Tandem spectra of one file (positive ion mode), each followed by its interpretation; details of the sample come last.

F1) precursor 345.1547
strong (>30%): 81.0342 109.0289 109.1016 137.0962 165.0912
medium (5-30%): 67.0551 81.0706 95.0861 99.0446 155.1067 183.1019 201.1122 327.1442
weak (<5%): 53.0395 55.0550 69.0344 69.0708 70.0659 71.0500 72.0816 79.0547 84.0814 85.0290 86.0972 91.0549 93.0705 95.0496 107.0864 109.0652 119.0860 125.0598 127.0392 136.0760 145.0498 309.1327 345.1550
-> The ion is C16H25O8+. CE 27.5.
Peak formulas, by exact mass: 345.1550: C16H25O8+ (precursor) | 327.1442: C16H23O7+ loss of H2O | 201.1122: C10H17O4+ | 183.1019: C10H15O3+ | 165.0912: C10H13O2+ | 155.1067: C9H15O2+ | 137.0962: C9H13O+ | 109.1016: C8H13+ | 109.0289: C6H5O2+ | 99.0446: C5H7O2+ | 95.0861: C7H11+ | 95.0496: C6H7O+ | 81.0706: C6H9+ | 81.0342: C5H5O+ | 69.0344: C4H5O+ | 67.0551: C5H7+

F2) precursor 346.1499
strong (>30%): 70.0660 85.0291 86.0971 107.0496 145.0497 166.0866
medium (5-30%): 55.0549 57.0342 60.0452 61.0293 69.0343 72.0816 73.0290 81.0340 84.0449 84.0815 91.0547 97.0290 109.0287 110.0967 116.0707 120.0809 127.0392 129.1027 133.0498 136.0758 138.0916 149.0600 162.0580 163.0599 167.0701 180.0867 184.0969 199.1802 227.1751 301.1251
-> The ion is C15H24NO8+. Likely class: Organooxygen compounds. CE 27.5.
Peak formulas, by exact mass: 184.0969: C9H14NO3+ | 180.0867: C6H14NO5+ | 167.0701: C9H11O3+ | 166.0866: C9H12NO2+ | 163.0599: C6H11O5+ | 149.0600: C9H9O2+ | 145.0497: C6H9O4+ | 133.0498: C5H9O4+ | 127.0392: C6H7O3+ | 109.0287: C6H5O2+ | 107.0496: C7H7O+ | 97.0290: C5H5O2+ | 91.0547: C7H7+ | 85.0291: C4H5O2+ | 81.0340: C5H5O+ | 73.0290: C3H5O2+ | 69.0343: C4H5O+ | 61.0293: C2H5O2+ | 57.0342: C3H5O+ | 55.0549: C4H7+

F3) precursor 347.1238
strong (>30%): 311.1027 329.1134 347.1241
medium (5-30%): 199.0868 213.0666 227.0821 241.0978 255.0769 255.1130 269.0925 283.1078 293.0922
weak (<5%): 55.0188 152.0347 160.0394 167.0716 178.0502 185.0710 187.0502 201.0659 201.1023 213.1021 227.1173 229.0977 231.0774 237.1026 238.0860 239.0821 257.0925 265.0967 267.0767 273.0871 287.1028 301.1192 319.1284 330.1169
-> C17H19N2O6+; most likely C17H18N2O6 as [M+H]+. No structure assigned. CE 27.5.
Peak formulas, by exact mass: 347.1241: C17H19N2O6+ (precursor) | 329.1134: C17H17N2O5+ loss of H2O | 311.1027: C17H15N2O4+ loss of 2 H2O | 301.1192: C16H17N2O4+ loss of CH2O2 | 293.0922: C17H13N2O3+ loss of 3 H2O | 287.1028: C15H15N2O4+ loss of C2H4O2 | 283.1078: C16H15N2O3+ loss of CH2O2 + H2O | 273.0871: C14H13N2O4+ loss of C3H6O2 | 269.0925: C15H13N2O3+ loss of C2H6O3 | 265.0967: C16H13N2O2+ loss of CH6O4 | 255.1130: C15H15N2O2+ loss of C2H4O4 | 255.0769: C14H11N2O3+ loss of C3H8O3 | 241.0978: C14H13N2O2+ | 231.0774: C12H11N2O3+ | 229.0977: C13H13N2O2+ | 227.0821: C13H11N2O2+ | 213.1021: C13H13N2O+ | 213.0666: C12H9N2O2+ | 201.0659: C11H9N2O2+ | 199.0868: C12H11N2O+ | 178.0502: C9H8NO3+ | 55.0188: C3H3O+
Candidates for C17H18N2O6 [M+H]+, with the chance of each: O=Cc1cc(CCC(=O)O)c(Cc2[nH]c(C=O)cc2CCC(=O)O)[nH]1: 0.20 | other: 0.80

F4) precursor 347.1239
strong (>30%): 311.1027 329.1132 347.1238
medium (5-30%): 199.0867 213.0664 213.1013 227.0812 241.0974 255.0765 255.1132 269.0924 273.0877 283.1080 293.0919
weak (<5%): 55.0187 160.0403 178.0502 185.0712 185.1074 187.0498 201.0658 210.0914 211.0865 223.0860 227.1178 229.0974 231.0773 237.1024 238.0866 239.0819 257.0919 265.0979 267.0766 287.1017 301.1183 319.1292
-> C17H19N2O6+; most likely C17H18N2O6 as [M+H]+. No structure assigned. CE 27.5.
Peak formulas, by exact mass: 347.1238: C17H19N2O6+ (precursor) | 329.1132: C17H17N2O5+ loss of H2O | 311.1027: C17H15N2O4+ loss of 2 H2O | 301.1183: C16H17N2O4+ loss of CH2O2 | 293.0919: C17H13N2O3+ loss of 3 H2O | 283.1080: C16H15N2O3+ loss of CH2O2 + H2O | 273.0877: C14H13N2O4+ loss of C3H6O2 | 269.0924: C15H13N2O3+ loss of C2H6O3 | 265.0979: C16H13N2O2+ loss of CH6O4 | 257.0919: C14H13N2O3+ loss of C3H6O3 | 255.1132: C15H15N2O2+ loss of C2H4O4 | 255.0765: C14H11N2O3+ loss of C3H8O3 | 241.0974: C14H13N2O2+ | 237.1024: C15H13N2O+ | 231.0773: C12H11N2O3+ | 229.0974: C13H13N2O2+ | 227.0812: C13H11N2O2+ | 213.0664: C12H9N2O2+ | 201.0658: C11H9N2O2+ | 199.0867: C12H11N2O+ | 187.0498: C10H7N2O2+
Candidates for C17H18N2O6 [M+H]+, with the chance of each: O=Cc1cc(CCC(=O)O)c(Cc2[nH]c(C=O)cc2CCC(=O)O)[nH]1: 0.20 | other: 0.80

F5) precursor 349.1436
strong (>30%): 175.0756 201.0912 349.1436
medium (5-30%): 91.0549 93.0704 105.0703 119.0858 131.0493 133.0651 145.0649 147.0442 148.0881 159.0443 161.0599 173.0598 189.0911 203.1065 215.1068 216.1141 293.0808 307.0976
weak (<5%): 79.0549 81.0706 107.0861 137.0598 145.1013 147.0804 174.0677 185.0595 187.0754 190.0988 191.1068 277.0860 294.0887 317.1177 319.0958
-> The ion is C22H21O4+. CE 27.5.
Peak formulas, by exact mass: 349.1436: C22H21O4+ (precursor) | 317.1177: C21H17O3+ loss of CH4O | 307.0976: C19H15O4+ loss of C3H6 | 293.0808: C18H13O4+ loss of C4H8 | 277.0860: C18H13O3+ loss of C4H8O | 216.1141: C14H16O2+• | 215.1068: C14H15O2+ | 203.1065: C13H15O2+ | 201.0912: C13H13O2+ | 191.1068: C12H15O2+ | 190.0988: C12H14O2+• | 189.0911: C12H13O2+ | 187.0754: C12H11O2+ | 185.0595: C12H9O2+ | 175.0756: C11H11O2+ | 174.0677: C11H10O2+• | 173.0598: C11H9O2+ | 161.0599: C10H9O2+ | 159.0443: C10H7O2+ | 148.0881: C10H12O+• | 147.0804: C10H11O+ | 147.0442: C9H7O2+ | 145.1013: C11H13+ | 145.0649: C10H9O+ | 137.0598: C8H9O2+ | 133.0651: C9H9O+ | 131.0493: C9H7O+ | 119.0858: C9H11+ | 107.0861: C8H11+ | 105.0703: C8H9+ | 93.0704: C7H9+ | 91.0549: C7H7+ | 81.0706: C6H9+ | 79.0549: C6H7+

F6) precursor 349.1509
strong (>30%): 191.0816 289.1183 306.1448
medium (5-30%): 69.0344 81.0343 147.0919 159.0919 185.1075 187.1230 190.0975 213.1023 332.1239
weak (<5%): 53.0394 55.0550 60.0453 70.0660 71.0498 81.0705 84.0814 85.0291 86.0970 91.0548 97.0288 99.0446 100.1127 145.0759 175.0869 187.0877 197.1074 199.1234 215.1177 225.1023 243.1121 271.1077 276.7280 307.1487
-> C16H21N4O5+; most likely C16H20N4O5 as [M+H]+. No structure assigned. CE 27.5.
Peak formulas, by exact mass: 332.1239: C16H18N3O5+ loss of NH3 | 306.1448: C15H20N3O4+ loss of HNCO | 289.1183: C15H17N2O4+ loss of CH4N2O | 213.1023: C13H13N2O+ | 191.0816: C10H11N2O2+ | 190.0975: C10H12N3O+ | 187.1230: C12H15N2+ | 185.1075: C12H13N2+ | 159.0919: C10H11N2+ | 147.0919: C9H11N2+ | 100.1127: C6H14N+ | 81.0343: C5H5O+ | 69.0344: C4H5O+

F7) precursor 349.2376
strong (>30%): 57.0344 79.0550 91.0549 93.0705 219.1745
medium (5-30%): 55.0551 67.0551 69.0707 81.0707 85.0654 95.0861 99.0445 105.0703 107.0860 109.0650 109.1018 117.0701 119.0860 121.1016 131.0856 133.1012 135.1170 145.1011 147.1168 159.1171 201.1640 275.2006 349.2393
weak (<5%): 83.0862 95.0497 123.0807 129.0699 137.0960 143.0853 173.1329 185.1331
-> The ion is C21H33O4+. CE 27.5.
Peak formulas, by exact mass: 349.2393: C21H33O4+ (precursor) | 275.2006: C18H27O2+ loss of C3H6O2 | 219.1745: C15H23O+ | 201.1640: C15H21+ | 185.1331: C14H17+ | 159.1171: C12H15+ | 147.1168: C11H15+ | 145.1011: C11H13+ | 135.1170: C10H15+ | 133.1012: C10H13+ | 131.0856: C10H11+ | 123.0807: C8H11O+ | 121.1016: C9H13+ | 119.0860: C9H11+ | 117.0701: C9H9+ | 109.1018: C8H13+ | 109.0650: C7H9O+ | 107.0860: C8H11+ | 105.0703: C8H9+ | 99.0445: C5H7O2+ | 95.0861: C7H11+ | 95.0497: C6H7O+ | 93.0705: C7H9+ | 91.0549: C7H7+ | 85.0654: C5H9O+ | 83.0862: C6H11+ | 81.0707: C6H9+ | 79.0550: C6H7+ | 69.0707: C5H9+ | 67.0551: C5H7+ | 57.0344: C3H5O+ | 55.0551: C4H7+

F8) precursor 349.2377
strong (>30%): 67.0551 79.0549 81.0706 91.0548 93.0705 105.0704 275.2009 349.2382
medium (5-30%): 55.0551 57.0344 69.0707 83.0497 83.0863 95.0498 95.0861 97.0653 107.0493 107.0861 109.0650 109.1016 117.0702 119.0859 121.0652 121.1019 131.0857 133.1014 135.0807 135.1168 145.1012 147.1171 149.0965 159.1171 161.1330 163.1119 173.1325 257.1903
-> The ion is C21H33O4+. CE 27.5.
Peak formulas, by exact mass: 349.2382: C21H33O4+ (precursor) | 275.2009: C18H27O2+ loss of C3H6O2 | 257.1903: C18H25O+ loss of C3H8O3 | 173.1325: C13H17+ | 163.1119: C11H15O+ | 161.1330: C12H17+ | 159.1171: C12H15+ | 149.0965: C10H13O+ | 147.1171: C11H15+ | 145.1012: C11H13+ | 135.1168: C10H15+ | 135.0807: C9H11O+ | 133.1014: C10H13+ | 131.0857: C10H11+ | 121.1019: C9H13+ | 121.0652: C8H9O+ | 119.0859: C9H11+ | 117.0702: C9H9+ | 109.1016: C8H13+ | 109.0650: C7H9O+ | 107.0861: C8H11+ | 107.0493: C7H7O+ | 105.0704: C8H9+ | 97.0653: C6H9O+ | 95.0861: C7H11+ | 95.0498: C6H7O+ | 93.0705: C7H9+ | 91.0548: C7H7+ | 83.0863: C6H11+ | 83.0497: C5H7O+ | 81.0706: C6H9+ | 79.0549: C6H7+ | 69.0707: C5H9+ | 67.0551: C5H7+ | 57.0344: C3H5O+ | 55.0551: C4H7+
Candidates for C21H34O5 [M+H-H2O]+, with the chance of each: CCC=CCC1C(=O)C=CC1CCCCCCCC(=O)OCC(O)CO: 0.38 | other: 0.62

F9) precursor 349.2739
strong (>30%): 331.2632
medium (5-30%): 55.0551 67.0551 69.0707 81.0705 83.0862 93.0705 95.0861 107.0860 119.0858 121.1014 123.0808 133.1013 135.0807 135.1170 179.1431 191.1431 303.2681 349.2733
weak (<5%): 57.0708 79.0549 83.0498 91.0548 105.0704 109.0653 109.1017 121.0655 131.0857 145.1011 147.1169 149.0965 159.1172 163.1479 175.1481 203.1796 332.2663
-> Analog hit: FA 18:3 | [M+H-H2O]+ | delta +88.0524 | +C4H8O2. That gives C22H37O3+. The formula is firmer than the structure. CE 27.5.
Peak formulas, by exact mass: 349.2733: C22H37O3+ (precursor) | 331.2632: C22H35O2+ loss of H2O | 203.1796: C15H23+ | 179.1431: C12H19O+ | 175.1481: C13H19+ | 163.1479: C12H19+ | 159.1172: C12H15+ | 149.0965: C10H13O+ | 147.1169: C11H15+ | 145.1011: C11H13+ | 135.1170: C10H15+ | 135.0807: C9H11O+ | 133.1013: C10H13+ | 131.0857: C10H11+ | 123.0808: C8H11O+ | 121.1014: C9H13+ | 119.0858: C9H11+ | 109.1017: C8H13+ | 109.0653: C7H9O+ | 107.0860: C8H11+ | 105.0704: C8H9+ | 95.0861: C7H11+ | 93.0705: C7H9+ | 91.0548: C7H7+ | 83.0862: C6H11+ | 83.0498: C5H7O+ | 81.0705: C6H9+ | 79.0549: C6H7+ | 69.0707: C5H9+ | 67.0551: C5H7+ | 57.0708: C4H9+ | 55.0551: C4H7+

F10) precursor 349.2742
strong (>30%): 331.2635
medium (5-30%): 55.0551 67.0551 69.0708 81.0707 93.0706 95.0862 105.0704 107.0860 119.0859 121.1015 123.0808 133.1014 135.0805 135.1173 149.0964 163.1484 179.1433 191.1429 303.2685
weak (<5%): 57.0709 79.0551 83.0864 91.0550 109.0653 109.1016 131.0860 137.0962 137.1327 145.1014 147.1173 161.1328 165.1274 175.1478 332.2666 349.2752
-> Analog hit: FA 18:3 | [M+H-H2O]+ | delta +88.0524 | +C4H8O2. Ion formula C22H37O3+. The formula is firmer than the structure. CE 27.5.
Peak formulas, by exact mass: 349.2752: C22H37O3+ (precursor) | 331.2635: C22H35O2+ loss of H2O | 179.1433: C12H19O+ | 175.1478: C13H19+ | 163.1484: C12H19+ | 161.1328: C12H17+ | 149.0964: C10H13O+ | 147.1173: C11H15+ | 145.1014: C11H13+ | 137.1327: C10H17+ | 137.0962: C9H13O+ | 135.1173: C10H15+ | 135.0805: C9H11O+ | 133.1014: C10H13+ | 131.0860: C10H11+ | 123.0808: C8H11O+ | 121.1015: C9H13+ | 119.0859: C9H11+ | 109.1016: C8H13+ | 109.0653: C7H9O+ | 107.0860: C8H11+ | 105.0704: C8H9+ | 95.0862: C7H11+ | 93.0706: C7H9+ | 91.0550: C7H7+ | 83.0864: C6H11+ | 81.0707: C6H9+ | 79.0551: C6H7+ | 69.0708: C5H9+ | 67.0551: C5H7+ | 57.0709: C4H9+ | 55.0551: C4H7+

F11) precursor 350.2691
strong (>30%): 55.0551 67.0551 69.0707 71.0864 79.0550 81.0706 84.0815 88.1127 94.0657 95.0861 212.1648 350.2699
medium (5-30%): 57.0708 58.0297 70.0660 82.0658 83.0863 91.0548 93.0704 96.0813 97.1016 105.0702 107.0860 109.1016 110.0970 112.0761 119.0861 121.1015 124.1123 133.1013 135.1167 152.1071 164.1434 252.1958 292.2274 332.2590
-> The ion is C21H36NO3+. CE 27.5.
Peak formulas, by exact mass: 350.2699: C21H36NO3+ (precursor) | 332.2590: C21H34NO2+ loss of H2O | 292.2274: C18H30NO2+ loss of C3H6O | 252.1958: C15H26NO2+ loss of C6H10O | 212.1648: C12H22NO2+ | 164.1434: C11H18N+ | 152.1071: C9H14NO+ | 135.1167: C10H15+ | 133.1013: C10H13+ | 124.1123: C8H14N+ | 121.1015: C9H13+ | 119.0861: C9H11+ | 112.0761: C6H10NO+ | 110.0970: C7H12N+ | 109.1016: C8H13+ | 107.0860: C8H11+ | 105.0702: C8H9+ | 97.1016: C7H13+ | 96.0813: C6H10N+ | 95.0861: C7H11+ | 94.0657: C6H8N+ | 93.0704: C7H9+ | 91.0548: C7H7+ | 88.1127: C5H14N+ | 84.0815: C5H10N+ | 83.0863: C6H11+ | 82.0658: C5H8N+ | 81.0706: C6H9+ | 79.0550: C6H7+ | 71.0864: C5H11+ | 70.0660: C4H8N+ | 69.0707: C5H9+ | 67.0551: C5H7+ | 58.0297: C2H4NO+ | 57.0708: C4H9+ | 55.0551: C4H7+

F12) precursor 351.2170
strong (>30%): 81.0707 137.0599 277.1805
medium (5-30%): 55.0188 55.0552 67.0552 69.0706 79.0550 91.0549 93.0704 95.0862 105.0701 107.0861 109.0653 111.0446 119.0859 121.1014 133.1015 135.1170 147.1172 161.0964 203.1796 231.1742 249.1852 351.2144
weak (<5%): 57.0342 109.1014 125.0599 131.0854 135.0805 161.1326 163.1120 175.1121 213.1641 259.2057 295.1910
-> The ion is C20H31O5+. CE 27.5.
Peak formulas, by exact mass: 351.2144: C20H31O5+ (precursor) | 277.1805: C17H25O3+ loss of C3H6O2 | 259.2057: C18H27O+ loss of C2H4O4 | 249.1852: C16H25O2+ | 231.1742: C16H23O+ | 203.1796: C15H23+ | 161.1326: C12H17+ | 161.0964: C11H13O+ | 147.1172: C11H15+ | 137.0599: C8H9O2+ | 135.1170: C10H15+ | 133.1015: C10H13+ | 125.0599: C7H9O2+ | 121.1014: C9H13+ | 119.0859: C9H11+ | 111.0446: C6H7O2+ | 109.1014: C8H13+ | 109.0653: C7H9O+ | 107.0861: C8H11+ | 105.0701: C8H9+ | 95.0862: C7H11+ | 93.0704: C7H9+ | 91.0549: C7H7+ | 81.0707: C6H9+ | 79.0550: C6H7+ | 69.0706: C5H9+ | 67.0552: C5H7+ | 57.0342: C3H5O+ | 55.0552: C4H7+ | 55.0188: C3H3O+

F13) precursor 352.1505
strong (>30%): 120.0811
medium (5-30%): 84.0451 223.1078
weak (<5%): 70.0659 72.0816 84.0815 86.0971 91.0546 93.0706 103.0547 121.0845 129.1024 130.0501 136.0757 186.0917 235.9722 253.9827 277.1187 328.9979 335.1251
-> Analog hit: Glutamylphenylalanine | NC(CCC(=O)NC(Cc1ccccc1)C(=O)O)C(=O)O | [M+H]+ | delta +57.0215 | +C2H3NO. Likely C16H21N3O6, observed as [M+H]+. The scaffold is a hypothesis. CE 27.5.
Peak formulas, by exact mass: 335.1251: C16H19N2O6+ loss of NH3 | 223.1078: C11H15N2O3+ | 186.0917: C12H12NO+ | 136.0757: C8H10NO+ | 130.0501: C5H8NO3+ | 120.0811: C8H10N+ | 103.0547: C8H7+ | 93.0706: C7H9+ | 91.0546: C7H7+ | 84.0451: C4H6NO+

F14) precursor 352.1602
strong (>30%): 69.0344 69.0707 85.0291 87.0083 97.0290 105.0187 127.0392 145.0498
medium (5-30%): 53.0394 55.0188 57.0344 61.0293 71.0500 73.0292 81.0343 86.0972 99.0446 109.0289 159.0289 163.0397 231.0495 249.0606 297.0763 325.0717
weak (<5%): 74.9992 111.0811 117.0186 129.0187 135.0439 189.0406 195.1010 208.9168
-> C14H26NO9+; most likely C14H22O9 as [M+NH4]+. No structure assigned. CE 27.5.
Peak formulas, by exact mass: 249.0606: C9H13O8+ | 189.0406: C7H9O6+ | 163.0397: C9H7O3+ | 159.0289: C6H7O5+ | 145.0498: C6H9O4+ | 127.0392: C6H7O3+ | 109.0289: C6H5O2+ | 105.0187: C3H5O4+ | 99.0446: C5H7O2+ | 97.0290: C5H5O2+ | 87.0083: C3H3O3+ | 85.0291: C4H5O2+ | 81.0343: C5H5O+ | 73.0292: C3H5O2+ | 71.0500: C4H7O+ | 69.0707: C5H9+ | 69.0344: C4H5O+ | 61.0293: C2H5O2+ | 57.0344: C3H5O+ | 55.0188: C3H3O+ | 53.0394: C4H5+
Candidates for C14H22O9 [M+NH4]+, with the chance of each: CC(C)=CCOC1OC(COC(=O)CC(=O)O)C(O)C(O)C1O (in silico): 0.10 | C=CC(C)(C)OC1OC(COC(=O)CC(=O)O)C(O)C(O)C1O (in silico): 0.04 | other: 0.86

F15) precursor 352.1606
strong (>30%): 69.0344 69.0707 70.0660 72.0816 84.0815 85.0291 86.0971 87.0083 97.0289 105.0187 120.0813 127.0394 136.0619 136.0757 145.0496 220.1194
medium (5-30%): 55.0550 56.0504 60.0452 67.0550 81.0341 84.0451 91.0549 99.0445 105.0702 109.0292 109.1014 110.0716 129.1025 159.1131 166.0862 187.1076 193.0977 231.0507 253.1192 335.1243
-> The ion is C14H26NO9+. CE 27.5.
Peak formulas, by exact mass: 166.0862: C9H12NO2+ | 145.0496: C6H9O4+ | 127.0394: C6H7O3+ | 109.1014: C8H13+ | 109.0292: C6H5O2+ | 105.0702: C8H9+ | 105.0187: C3H5O4+ | 99.0445: C5H7O2+ | 97.0289: C5H5O2+ | 91.0549: C7H7+ | 87.0083: C3H3O3+ | 85.0291: C4H5O2+ | 81.0341: C5H5O+ | 69.0707: C5H9+ | 69.0344: C4H5O+ | 67.0550: C5H7+ | 55.0550: C4H7+

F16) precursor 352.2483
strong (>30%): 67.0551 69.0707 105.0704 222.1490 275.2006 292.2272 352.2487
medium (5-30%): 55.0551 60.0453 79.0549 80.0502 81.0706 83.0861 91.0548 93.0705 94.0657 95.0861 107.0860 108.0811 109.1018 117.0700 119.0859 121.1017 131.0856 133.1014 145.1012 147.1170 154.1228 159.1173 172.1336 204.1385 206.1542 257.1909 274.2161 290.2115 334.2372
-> The ion is C20H34NO4+. CE 27.5.
Peak formulas, by exact mass: 352.2487: C20H34NO4+ (precursor) | 292.2272: C18H30NO2+ loss of C2H4O2 | 290.2115: C18H28NO2+ loss of C2H6O2 | 275.2006: C18H27O2+ loss of C2H7NO2 | 274.2161: C18H28NO+ loss of C2H6O3 | 257.1909: C18H25O+ loss of C2H9NO3 | 222.1490: C13H20NO2+ | 206.1542: C13H20NO+ | 204.1385: C13H18NO+ | 172.1336: C9H18NO2+ | 159.1173: C12H15+ | 154.1228: C9H16NO+ | 147.1170: C11H15+ | 145.1012: C11H13+ | 133.1014: C10H13+ | 131.0856: C10H11+ | 121.1017: C9H13+ | 119.0859: C9H11+ | 117.0700: C9H9+ | 109.1018: C8H13+ | 108.0811: C7H10N+ | 107.0860: C8H11+ | 105.0704: C8H9+ | 95.0861: C7H11+ | 94.0657: C6H8N+ | 93.0705: C7H9+ | 91.0548: C7H7+ | 83.0861: C6H11+ | 81.0706: C6H9+ | 80.0502: C5H6N+ | 79.0549: C6H7+ | 69.0707: C5H9+ | 67.0551: C5H7+ | 60.0453: C2H6NO+ | 55.0551: C4H7+

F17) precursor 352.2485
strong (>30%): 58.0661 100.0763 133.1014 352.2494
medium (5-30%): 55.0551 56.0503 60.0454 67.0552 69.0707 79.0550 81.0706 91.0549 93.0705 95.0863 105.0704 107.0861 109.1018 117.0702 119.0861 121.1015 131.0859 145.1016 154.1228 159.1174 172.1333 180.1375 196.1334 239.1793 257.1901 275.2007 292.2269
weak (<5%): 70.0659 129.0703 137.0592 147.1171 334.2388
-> The ion is C20H34NO4+. CE 27.5.
Peak formulas, by exact mass: 352.2494: C20H34NO4+ (precursor) | 292.2269: C18H30NO2+ loss of C2H4O2 | 275.2007: C18H27O2+ loss of C2H7NO2 | 257.1901: C18H25O+ loss of C2H9NO3 | 239.1793: C18H23+ | 196.1334: C11H18NO2+ | 172.1333: C9H18NO2+ | 159.1174: C12H15+ | 154.1228: C9H16NO+ | 145.1016: C11H13+ | 133.1014: C10H13+ | 131.0859: C10H11+ | 129.0703: C10H9+ | 121.1015: C9H13+ | 119.0861: C9H11+ | 117.0702: C9H9+ | 109.1018: C8H13+ | 107.0861: C8H11+ | 105.0704: C8H9+ | 100.0763: C5H10NO+ | 95.0863: C7H11+ | 93.0705: C7H9+ | 91.0549: C7H7+ | 81.0706: C6H9+ | 79.0550: C6H7+ | 69.0707: C5H9+ | 67.0552: C5H7+ | 60.0454: C2H6NO+ | 58.0661: C3H8N+ | 56.0503: C3H6N+ | 55.0551: C4H7+

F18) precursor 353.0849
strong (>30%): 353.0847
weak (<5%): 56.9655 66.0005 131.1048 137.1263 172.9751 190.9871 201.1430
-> No confident match or formula. CE 27.5.

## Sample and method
Study organism: Ficus carica
Acquired on: Q Exactive
Data set: Reference metabolome of Ficus carica, several tissues, redundant spectra removed
